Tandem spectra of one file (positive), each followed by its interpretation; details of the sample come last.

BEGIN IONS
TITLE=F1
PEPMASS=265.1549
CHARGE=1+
265.1548 100 precursor
252.0787 1
249.1231 2 C13H17N2O3+ (loss of CH4)
237.0774 1
221.0918 1 C11H13N2O3+ (loss of C3H8)
207.1131 1 C11H15N2O2+ (loss of C3H6O)
201.0653 1
166.1058 3
166.0865 4 C9H12NO2+ (loss of C5H9NO)
165.1025 29 C9H13N2O+ (loss of C5H8O2)
164.1071 2 C10H14NO+ (loss of C4H7NO2)
149.0599 3 C9H9O2+ (loss of C5H12N2O)
129.1023 1
123.0554 1
122.0715 4
120.0810 4 C8H10N+ (loss of C6H11NO3)
101.0598 8 C5H9O2+ (loss of C9H12N2O)
84.0809 2 C5H10N+ (loss of C9H11NO3)
83.0494 1 C5H7O+ (loss of C9H14N2O2)
74.0603 4 C3H8NO+ (loss of C11H13NO2)
70.0653 2 C4H8N+ (loss of C10H13NO3)
55.0548 5 C4H7+
END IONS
The ion is C14H21N2O3+. Eluted at 1.0 min.

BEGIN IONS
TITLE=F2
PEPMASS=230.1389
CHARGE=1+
230.1388 100 precursor
185.1370 9
184.1337 79 C10H18NO2+ (loss of CH2O2)
166.1229 18 C10H16NO+ (loss of CH2O2 + H2O)
116.0708 5 C5H10NO2+ (loss of C6H10O2)
86.0966 19 C5H12N+ (loss of C6H8O4)
72.0811 23 C4H10N+ (loss of C7H10O4)
END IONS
The ion is C11H20NO4+. Likely class: Carboxylic acids and derivatives. Eluted at 0.9 min.

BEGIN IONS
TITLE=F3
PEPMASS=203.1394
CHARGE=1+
203.1395 10 precursor
186.1492 6
186.1128 8 C9H16NO3+ (loss of NH3)
169.0861 6
162.0763 4
160.0970 11 C7H14NO3+ (loss of C2H5N)
158.0811 5 C7H12NO3+ (loss of C2H7N)
157.1337 29 C8H17N2O+ (loss of CH2O2)
142.0866 5 C7H12NO2+ (loss of C2H7NO)
138.0915 4 C8H12NO+ (loss of CH7NO2)
133.1054 7
132.1023 100 C6H14NO2+ (loss of C3H5NO)
130.0867 3
116.0709 4 C5H10NO2+ (loss of C4H9NO)
112.0758 5 C6H10NO+ (loss of C3H9NO2)
109.0651 5 C7H9O+ (loss of C2H10N2O2)
101.0598 6 C5H9O2+ (loss of C4H10N2O)
100.0758 61 C5H10NO+ (loss of C4H9NO2)
87.0999 4
86.0966 94 C5H12N+ (loss of C4H7NO3)
70.0655 4
69.0703 4 C5H9+ (loss of C4H10N2O3)
END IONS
C9H19N2O3+; most likely C9H18N2O3 as [M+H]+. No structure assigned. Likely class: Carboxylic acids and derivatives. Eluted at 0.6 min.
Chance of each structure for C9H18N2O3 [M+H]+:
  Ala-Leu, CC(C)CC(NC(=O)C(C)N)C(=O)O 0.11
  Ala-Ile, CCC(C)C(NC(=O)C(C)N)C(=O)O 0.08
  not listed 0.81

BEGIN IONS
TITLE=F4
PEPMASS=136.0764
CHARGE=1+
136.0763 36 precursor
128.9511 14
120.0449 10 C7H6NO+ (loss of CH4)
119.0493 7 C8H7O+ (loss of NH3)
118.0653 11 C8H8N+ (loss of H2O)
110.0602 13 C6H8NO+ (loss of C2H2)
109.0761 5
95.0857 6
95.0492 6 C6H7O+ (loss of C2H3N)
92.0576 7
91.8881 7
91.0543 100 C7H7+ (loss of CH3NO)
89.0228 5
73.0287 4
67.0545 4
59.0496 5 C3H7O+ (loss of C5H3N)
55.9349 11
55.0182 5 C3H3O+ (loss of C5H7N)
END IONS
The ion is C8H10NO+. Eluted at 1.3 min.

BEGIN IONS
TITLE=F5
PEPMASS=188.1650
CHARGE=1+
188.1650 100 precursor
164.1813 4
162.0551 4
155.1557 4
146.0602 5
144.0655 4
142.0867 7
125.0964 14 C8H13O+ (loss of C2H9NO)
121.9729 4
120.0810 5
111.0807 9 C7H11O+ (loss of C3H11NO)
107.0858 5 C8H11+ (loss of C2H11NO2)
101.0598 27 C5H9O2+ (loss of C5H13N)
100.0757 16 C5H10NO+ (loss of C5H12O)
93.0700 5 C7H9+ (loss of C3H13NO2)
88.1122 10 C5H14N+ (loss of C5H8O2)
86.0965 6 C5H12N+ (loss of C5H10O2)
84.9600 4
83.0492 6 C5H7O+ (loss of C5H15NO)
72.0811 6 C4H10N+ (loss of C6H12O2)
71.0858 8 C5H11+ (loss of C5H11NO2)
55.0547 14 C4H7+ (loss of C6H15NO2)
END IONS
C10H22NO2+; most likely C10H21NO2 as [M+H]+. No structure assigned. Eluted at 1.5 min.

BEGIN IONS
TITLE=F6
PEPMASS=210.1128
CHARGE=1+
210.1127 100 precursor
193.9313 16
193.0983 7
183.1498 13
182.0814 12 C9H12NO3+ (loss of C2H4)
170.1480 7
165.1028 10
151.0392 13 C8H7O3+ (loss of C3H9N)
149.0601 17 C9H9O2+ (loss of C2H7NO)
136.0763 19 C8H10NO+ (loss of C3H6O2)
122.0605 8 C7H8NO+ (loss of C4H8O2)
121.0652 6 C8H9O+ (loss of C3H7NO2)
110.0603 8 C6H8NO+ (loss of C5H8O2)
105.0336 7 C7H5O+ (loss of C4H11NO2)
101.0601 10 C5H9O2+ (loss of C6H7NO)
98.0601 13 C5H8NO+ (loss of C6H8O2)
96.0446 12 C5H6NO+ (loss of C6H10O2)
87.0444 9 C4H7O2+ (loss of C7H9NO)
86.0965 30 C5H12N+ (loss of C6H4O3)
84.9598 7
83.0494 9 C5H7O+ (loss of C6H9NO2)
70.0656 22 C4H8N+ (loss of C7H8O3)
END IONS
The ion is C11H16NO3+. Eluted at 1.7 min.

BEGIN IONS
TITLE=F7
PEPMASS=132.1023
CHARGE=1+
132.1022 96 precursor
122.0194 4
113.9639 10
90.9478 4
87.0999 7
86.0965 100 C5H12N+ (loss of CH2O2)
72.9374 13
72.0811 4 C4H10N+ (loss of C2H4O2)
69.0702 4 C5H9+ (loss of CH5NO2)
59.0734 9
58.0656 10 C3H8N+ (loss of C3H6O2)
END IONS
C6H14NO2+; most likely C6H13NO2 as [M+H]+. No structure assigned. Likely class: Carboxylic acids and derivatives. Eluted at 0.6 min.
Chance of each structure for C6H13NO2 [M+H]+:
  Leucine, CC(C)CC(N)C(=O)O 0.14
  Isoleucine, CCC(C)C(N)C(=O)O 0.12
  Norleucine, CCCCC(N)C(=O)O 0.05
  not listed 0.69

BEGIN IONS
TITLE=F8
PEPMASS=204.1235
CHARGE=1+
204.1232 20 precursor
186.1128 45 C9H16NO3+ (loss of H2O)
178.0501 53
169.0861 41 C9H13O3+ (loss of H2O + NH3)
163.9404 15
162.1124 27 C7H16NO3+ (loss of C2H2O)
154.0864 14 C8H12NO2+ (loss of CH6O2)
144.1022 85 C7H14NO2+ (loss of C2H4O2)
138.0554 13 C7H8NO2+ (loss of C2H10O2)
130.0502 53 C5H8NO3+ (loss of C4H10O)
128.9510 18
126.0917 59 C7H12NO+ (loss of C2H6O3)
120.0808 15 C8H10N+ (loss of CH8O4)
116.0707 14 C5H10NO2+ (loss of C4H8O2)
112.0759 16 C6H10NO+ (loss of C3H8O3)
109.0651 57 C7H9O+ (loss of C2H9NO3)
90.9767 18
86.0965 100 C5H12N+ (loss of C4H6O4)
86.0602 24 C4H8NO+ (loss of C5H10O3)
83.0493 18 C5H7O+ (loss of C4H11NO3)
72.0812 16 C4H10N+ (loss of C5H8O4)
69.0702 24 C5H9+ (loss of C4H9NO4)
END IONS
The ion is C9H18NO4+. Eluted at 0.8 min.

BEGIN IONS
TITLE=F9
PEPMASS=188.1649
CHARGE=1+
188.1649 100 precursor
172.0973 6
166.9876 5
154.0861 6
153.0909 10
153.0549 6
146.0604 9
144.0809 8
142.1594 7 C9H20N+ (loss of CH2O2)
129.0911 19 C7H13O2+ (loss of C3H9N)
125.0963 14 C8H13O+ (loss of C2H9NO)
125.0597 5
121.9664 12
111.0806 16 C7H11O+ (loss of C3H11NO)
109.0649 7
101.0598 37 C5H9O2+ (loss of C5H13N)
100.0758 17 C5H10NO+ (loss of C5H12O)
88.1122 13 C5H14N+ (loss of C5H8O2)
86.0965 5 C5H12N+ (loss of C5H10O2)
72.0811 10 C4H10N+ (loss of C6H12O2)
71.0859 6 C5H11+ (loss of C5H11NO2)
55.0547 14 C4H7+ (loss of C6H15NO2)
END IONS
The ion is C10H22NO2+. Eluted at 1.3 min.

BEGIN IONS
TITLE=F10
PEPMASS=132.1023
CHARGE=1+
132.1022 28 precursor
125.0026 7
122.0195 10
115.1233 4
113.9639 28
106.9921 7
99.0034 4
97.0078 4
90.9477 15
90.9033 3
88.0216 4
87.0999 5
86.0965 100 C5H12N+ (loss of CH2O2)
86.0601 5 C4H8NO+ (loss of C2H6O)
72.9374 33
72.0811 9 C4H10N+ (loss of C2H4O2)
69.0703 5 C5H9+ (loss of CH5NO2)
59.0735 4
58.0656 6 C3H8N+ (loss of C3H6O2)
END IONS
C6H14NO2+; most likely C6H13NO2 as [M+H]+. No structure assigned. Likely class: Carboxylic acids and derivatives. Eluted at 1.4 min.
Chance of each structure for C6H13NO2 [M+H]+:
  Leucine, CC(C)CC(N)C(=O)O 0.14
  Isoleucine, CCC(C)C(N)C(=O)O 0.12
  Norleucine, CCCCC(N)C(=O)O 0.05
  not listed 0.69

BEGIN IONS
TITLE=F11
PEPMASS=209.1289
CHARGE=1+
209.1287 100 precursor
193.1342 4
193.0978 17 C10H13N2O2+ (loss of CH4)
191.1181 7 C11H15N2O+ (loss of H2O)
181.0972 5 C9H13N2O2+ (loss of C2H4)
175.0867 4 C10H11N2O+ (loss of CH6O)
165.1024 5 C9H13N2O+ (loss of C2H4O)
164.0821 5
163.0866 3 C9H11N2O+ (loss of C2H6O)
149.1076 4 C9H13N2+ (loss of C2H4O2)
136.0760 3 C8H10NO+ (loss of C3H7NO)
120.0809 3 C8H10N+ (loss of C3H7NO2)
111.0554 4 C5H7N2O+ (loss of C6H10O)
110.0603 15 C6H8NO+ (loss of C5H9NO)
109.0762 4 C6H9N2+ (loss of C5H8O2)
108.0810 8 C7H10N+ (loss of C4H7NO2)
101.0598 11 C5H9O2+ (loss of C6H8N2)
87.0442 6 C4H7O2+ (loss of C7H10N2)
75.0443 5 C3H7O2+ (loss of C8H10N2)
70.0655 8 C4H8N+ (loss of C7H9NO2)
59.0496 3 C3H7O+ (loss of C8H10N2O)
55.0548 6 C4H7+ (loss of C7H10N2O2)
END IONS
Ion formula probably C11H17N2O2+. Eluted at 0.6 min.

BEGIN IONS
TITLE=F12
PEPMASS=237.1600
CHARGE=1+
237.1599 100 precursor
213.9233 2
138.1111 4
138.0553 4 C7H8NO2+ (loss of C6H13N)
137.1078 42 C8H13N2+ (loss of C5H8O2)
121.0651 6 C8H9O+ (loss of C5H12N2O)
118.0865 4 C5H12NO2+ (loss of C8H9N)
102.0633 1
101.0599 29 C5H9O2+ (loss of C8H12N2)
90.9767 3
89.0598 2
86.0966 2 C5H12N+ (loss of C8H9NO2)
83.0493 5 C5H7O+ (loss of C8H14N2O)
59.0496 2 C3H7O+ (loss of C10H14N2O)
55.0548 13 C4H7+ (loss of C9H14N2O2)
END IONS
The ion is C13H21N2O2+. Eluted at 0.9 min.

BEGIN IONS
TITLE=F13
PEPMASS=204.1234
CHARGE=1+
204.1225 12 precursor
187.0967 14 C9H15O4+ (loss of NH3)
186.1127 13 C9H16NO3+ (loss of H2O)
172.0968 21 C8H14NO3+ (loss of CH4O)
169.0862 31 C9H13O3+ (loss of H2O + NH3)
163.9404 17
155.0705 32 C8H11O3+ (loss of CH7NO)
154.0865 26 C8H12NO2+ (loss of CH6O2)
146.9617 12
134.0968 10
128.9509 14
127.0951 10
127.0756 26 C7H11O2+ (loss of C2H7NO2)
126.0916 100 C7H12NO+ (loss of C2H6O3)
123.0806 29 C8H11O+ (loss of CH7NO3)
109.0649 52 C7H9O+ (loss of C2H9NO3)
90.9767 31
86.0963 11 C5H12N+ (loss of C4H6O4)
83.0856 33 C6H11+ (loss of C3H7NO4)
81.0701 20 C6H9+ (loss of C3H9NO4)
69.0339 10 C4H5O+ (loss of C5H13NO3)
60.0449 12 C2H6NO+ (loss of C7H12O3)
END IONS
The ion is C9H18NO4+. Eluted at 1.7 min.

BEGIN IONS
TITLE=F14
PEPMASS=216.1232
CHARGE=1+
216.1231 18 precursor
198.1129 14 C10H16NO3+ (loss of H2O)
180.1021 7 C10H14NO2+ (loss of 2 H2O)
130.0502 4
114.0632 6
113.0598 95 C6H9O2+ (loss of C4H9NO2)
112.0759 7 C6H10NO+ (loss of C4H8O3)
105.0741 5
104.0707 100 C4H10NO2+ (loss of C6H8O2)
95.0492 21 C6H7O+ (loss of C4H11NO3)
87.0441 42 C4H7O2+ (loss of C6H11NO2)
86.0601 40 C4H8NO+ (loss of C6H10O3)
85.0649 3
71.0494 4 C4H7O+ (loss of C6H11NO3)
67.0546 8 C5H7+ (loss of C5H11NO4)
END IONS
The ion is C10H18NO4+. Eluted at 1.6 min.
Chance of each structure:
  Fuscoatramide, CC(=CC(=O)NCCCC(=O)O)CCO as [M+H]+ 0.08
  Hopantenic acid, CC(C)(CO)C(O)C(=O)NCCCC(=O)O as [M+H-H2O]+ 0.06
  not listed 0.86

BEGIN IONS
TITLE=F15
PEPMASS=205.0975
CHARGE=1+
205.0976 6 precursor
189.0741 13
188.0710 100 C11H10NO2+ (loss of NH3)
170.0605 3 C11H8NO+ (loss of H2O + NH3)
169.0859 3
163.9405 6
159.0919 8 C10H11N2+ (loss of CH2O2)
147.0637 8
146.0603 67 C9H8NO+ (loss of C2H5NO)
144.0810 10 C10H10N+ (loss of CH3NO2)
132.0814 4 C9H10N+ (loss of C2H3NO2)
128.9512 3
118.0654 5 C8H8N+ (loss of C3H5NO2)
113.0348 4
109.0650 3
90.9767 8
END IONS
Formula C11H12N2O2, ion [M+H]+. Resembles Tryptophan (C(c1c[nH]c2ccccc12)C(N)C(=O)O) but not peak for peak; possibly an isomer. The isomer O=C(O)CNCc1c[nH]c2ccccc12 fits about as well. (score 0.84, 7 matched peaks). Eluted at 1.2 min.

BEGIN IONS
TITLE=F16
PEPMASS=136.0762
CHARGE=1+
136.0761 45 precursor
129.9742 4
128.9510 17
119.0496 10 C8H7O+ (loss of NH3)
118.0653 12 C8H8N+ (loss of H2O)
114.9711 5
112.0716 4
110.0603 10 C6H8NO+ (loss of C2H2)
109.0761 10
108.1060 4
95.0857 8
95.0608 5
92.0577 9
91.0543 100 C7H7+ (loss of CH3NO)
81.0702 7 C6H9+ (loss of C2HNO)
73.0288 6
67.0546 8 C5H7+ (loss of C3H3NO)
59.0497 4 C3H7O+ (loss of C5H3N)
55.9350 12
END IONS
The ion is C8H10NO+. Eluted at 1.4 min.

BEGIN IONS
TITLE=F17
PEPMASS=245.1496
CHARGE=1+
245.1496 21 precursor
228.1227 5 C11H18NO4+ (loss of NH3)
227.1393 4
186.1131 11 C9H16NO3+ (loss of C2H5NO)
182.1179 5 C10H16NO2+ (loss of CH5NO2)
182.0816 6 C9H12NO3+ (loss of C2H9NO)
181.0976 5 C9H13N2O2+ (loss of C2H8O2)
154.0865 4
142.0866 7 C7H12NO2+ (loss of C4H9NO2)
132.1022 4
120.0811 6 C8H10N+ (loss of C3H11NO4)
118.0865 5 C5H12NO2+ (loss of C6H9NO2)
116.0709 4
101.0791 5
101.0598 9 C5H9O2+ (loss of C6H12N2O2)
100.0757 100 C5H10NO+ (loss of C6H11NO3)
87.0442 4
86.0965 9 C5H12N+ (loss of C6H9NO4)
86.0602 7 C4H8NO+ (loss of C7H13NO3)
84.0809 4
72.0811 8 C4H10N+ (loss of C7H11NO4)
70.0655 7 C4H8N+ (loss of C7H13NO4)
END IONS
C11H21N2O4+; most likely C11H20N2O4 as [M+H]+. No structure assigned. Eluted at 0.7 min.
Chance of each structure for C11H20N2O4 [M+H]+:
  CC(=O)NCCCCC(=O)NCCCC(=O)O (in silico) 0.07
  CC(=O)NCCCC(=O)NC(C(=O)O)C(C)C (in silico) 0.05
  not listed 0.88

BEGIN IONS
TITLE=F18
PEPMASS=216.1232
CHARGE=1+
216.1230 10 precursor
198.1134 3
174.1128 22 C8H16NO3+ (loss of C2H2O)
172.1333 8 C9H18NO2+ (loss of CO2)
158.0813 4
157.1055 4
156.1020 54 C8H14NO2+ (loss of C2H4O2)
154.1227 4
114.0632 5
113.0599 100 C6H9O2+ (loss of C4H9NO2)
104.0707 7 C4H10NO2+ (loss of C6H8O2)
101.0598 4 C5H9O2+ (loss of C5H9NO2)
95.0492 8 C6H7O+ (loss of C4H11NO3)
87.0441 4
86.0602 9 C4H8NO+ (loss of C6H10O3)
85.0649 19 C5H9O+ (loss of C5H9NO3)
82.0652 5 C5H8N+ (loss of C5H10O4)
80.9480 7
74.0603 3
72.0811 8 C4H10N+ (loss of C6H8O4)
71.0495 5 C4H7O+ (loss of C6H11NO3)
67.0546 16 C5H7+ (loss of C5H11NO4)
END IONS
The ion is C10H18NO4+. Eluted at 1.2 min.

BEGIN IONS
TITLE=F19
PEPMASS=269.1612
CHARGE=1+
269.1614 100 precursor
253.1286 4
235.1278 4
234.1238 33 C12H16N3O2+ (loss of H2O + NH3)
227.1391 24 C11H19N2O3+ (loss of CH2N2)
211.1191 10 C9H15N4O2+ (loss of C3H6O)
210.1321 4
209.1288 38 C11H17N2O2+ (loss of CH4N2O)
206.1295 4 C11H16N3O+ (loss of CH5NO2)
196.0973 9 C10H14NO3+ (loss of C2H7N3)
190.0979 6 C10H12N3O+ (loss of C2H9NO2)
181.1339 32 C10H17N2O+ (loss of C2H4N2O2)
169.0974 33 C8H13N2O2+ (loss of C4H8N2O)
153.0410 5 C5H5N4O2+ (loss of C7H16O)
152.0823 5 C7H10N3O+ (loss of C5H11NO2)
152.0567 4
101.0598 17 C5H9O2+ (loss of C7H12N4O)
96.0444 4 C5H6NO+ (loss of C7H15N3O2)
82.0653 58 C5H8N+ (loss of C7H13N3O3)
74.0716 6
69.0451 20 C3H5N2+
55.0548 12 C4H7+
END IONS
Ion formula probably C12H21N4O3+. Eluted at 0.6 min.

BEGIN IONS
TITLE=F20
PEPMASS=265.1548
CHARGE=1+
265.1548 100 precursor
166.1058 2
165.1024 19 C9H13N2O+ (loss of C5H8O2)
123.0919 1
122.0715 1
120.0810 2 C8H10N+ (loss of C6H11NO3)
101.0598 4 C5H9O2+ (loss of C9H12N2O)
83.0493 1 C5H7O+ (loss of C9H14N2O2)
55.0547 3 C4H7+
END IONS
The ion is C14H21N2O3+. Eluted at 0.9 min.

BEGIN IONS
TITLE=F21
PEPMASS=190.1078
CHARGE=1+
172.0970 41 C8H14NO3+ (loss of H2O)
167.9772 4
162.1129 4 C7H16NO3+ (loss of CO)
154.0867 5 C8H12NO2+ (loss of 2 H2O)
145.1057 5
144.1023 78 C7H14NO2+ (loss of CH2O2)
143.1183 8
132.1022 6 C6H14NO2+ (loss of C2H2O2)
130.0503 4
127.0951 8
126.0917 100 C7H12NO+ (loss of CH2O2 + H2O)
118.0864 5 C5H12NO2+ (loss of C3H4O2)
101.0793 4
101.0599 27 C5H9O2+ (loss of C3H7NO2)
101.0422 9
100.0758 88 C5H10NO+ (loss of C3H6O3)
98.0965 9 C6H12N+ (loss of C2H4O4)
86.0966 9 C5H12N+ (loss of C3H4O4)
73.0109 5
72.0811 5 C4H10N+ (loss of C4H6O4)
72.0447 14 C3H6NO+ (loss of C5H10O3)
55.0548 11 C4H7+ (loss of C4H9NO4)
END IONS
The ion is C8H16NO4+. Eluted at 0.6 min.

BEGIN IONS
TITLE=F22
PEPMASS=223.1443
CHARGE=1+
223.1442 100 precursor
207.1131 3 C11H15N2O2+ (loss of CH4)
200.9730 5
177.9567 2
155.9749 3
137.1079 2
125.0712 7 C6H9N2O+ (loss of C6H10O)
124.0953 5
123.0919 62 C7H11N2+ (loss of C5H8O2)
120.0810 10 C8H10N+ (loss of C4H9NO2)
102.0632 3
101.0598 46 C5H9O2+ (loss of C7H10N2)
87.0442 3 C4H7O2+ (loss of C8H12N2)
83.0493 8 C5H7O+ (loss of C7H12N2O)
70.0655 2
59.0496 3 C3H7O+ (loss of C9H12N2O)
55.0548 20 C4H7+ (loss of C8H12N2O2)
END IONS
The ion is C12H19N2O2+. Eluted at 0.6 min.

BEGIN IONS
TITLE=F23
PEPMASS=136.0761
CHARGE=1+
136.0760 39 precursor
128.9510 21
120.0446 8 C7H6NO+ (loss of CH4)
119.0494 11 C8H7O+ (loss of NH3)
118.0653 6 C8H8N+ (loss of H2O)
114.9713 8
110.0602 14 C6H8NO+ (loss of C2H2)
109.0762 6
109.0651 7 C7H9O+ (loss of HCN)
95.0856 9
94.0653 6 C6H8N+ (loss of C2H2O)
91.0542 100 C7H7+ (loss of CH3NO)
81.0700 10 C6H9+ (loss of C2HNO)
67.0546 8 C5H7+ (loss of C3H3NO)
55.9349 14
55.0183 5 C3H3O+ (loss of C5H7N)
END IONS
The ion is C8H10NO+. Eluted at 1.7 min.

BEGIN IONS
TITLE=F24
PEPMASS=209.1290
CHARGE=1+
209.1288 100 precursor
203.9387 4
192.1026 6 C11H14NO2+ (loss of NH3)
191.1180 6 C11H15N2O+ (loss of H2O)
191.0820 7
181.1335 4 C10H17N2O+ (loss of CO)
181.0976 5 C9H13N2O2+ (loss of C2H4)
164.1078 3 C10H14NO+ (loss of CH3NO)
164.0706 9 C9H10NO2+ (loss of C2H7N)
163.1229 3 C10H15N2+ (loss of CH2O2)
163.0583 7
162.0548 6
151.0392 6
149.0712 4 C8H9N2O+ (loss of C3H8O)
149.0600 7 C9H9O2+ (loss of C2H8N2)
135.0445 4 C8H7O2+ (loss of C3H10N2)
110.0602 11 C6H8NO+ (loss of C5H9NO)
109.0764 4 C6H9N2+ (loss of C5H8O2)
101.0598 4 C5H9O2+ (loss of C6H8N2)
100.0758 8 C5H10NO+ (loss of C6H7NO)
87.0442 7 C4H7O2+ (loss of C7H10N2)
70.0654 10 C4H8N+ (loss of C7H9NO2)
END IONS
The ion is C11H17N2O2+. Eluted at 0.9 min.

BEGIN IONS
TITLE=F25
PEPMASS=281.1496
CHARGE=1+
281.1494 100 precursor
263.1393 12 C14H19N2O3+ (loss of H2O)
223.1444 16 C12H19N2O2+ (loss of C2H2O2)
183.1136 11 C9H15N2O2+ (loss of C5H6O2)
181.0976 29 C9H13N2O2+ (loss of C5H8O2)
154.0864 8 C8H12NO2+ (loss of C6H9NO2)
146.0927 8
136.0762 32 C8H10NO+ (loss of C6H11NO3)
101.0599 15 C5H9O2+ (loss of C9H12N2O2)
96.0444 6 C5H6NO+ (loss of C9H15NO3)
90.9301 6
89.0598 7
88.0813 5
84.0811 8 C5H10N+ (loss of C9H11NO4)
83.0493 8 C5H7O+ (loss of C9H14N2O3)
72.0811 10 C4H10N+
70.0654 6 C4H8N+
55.0548 8 C4H7+
55.0003 5
END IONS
The ion is C14H21N2O4+. This ion alone may not settle the call. Eluted at 0.8 min.
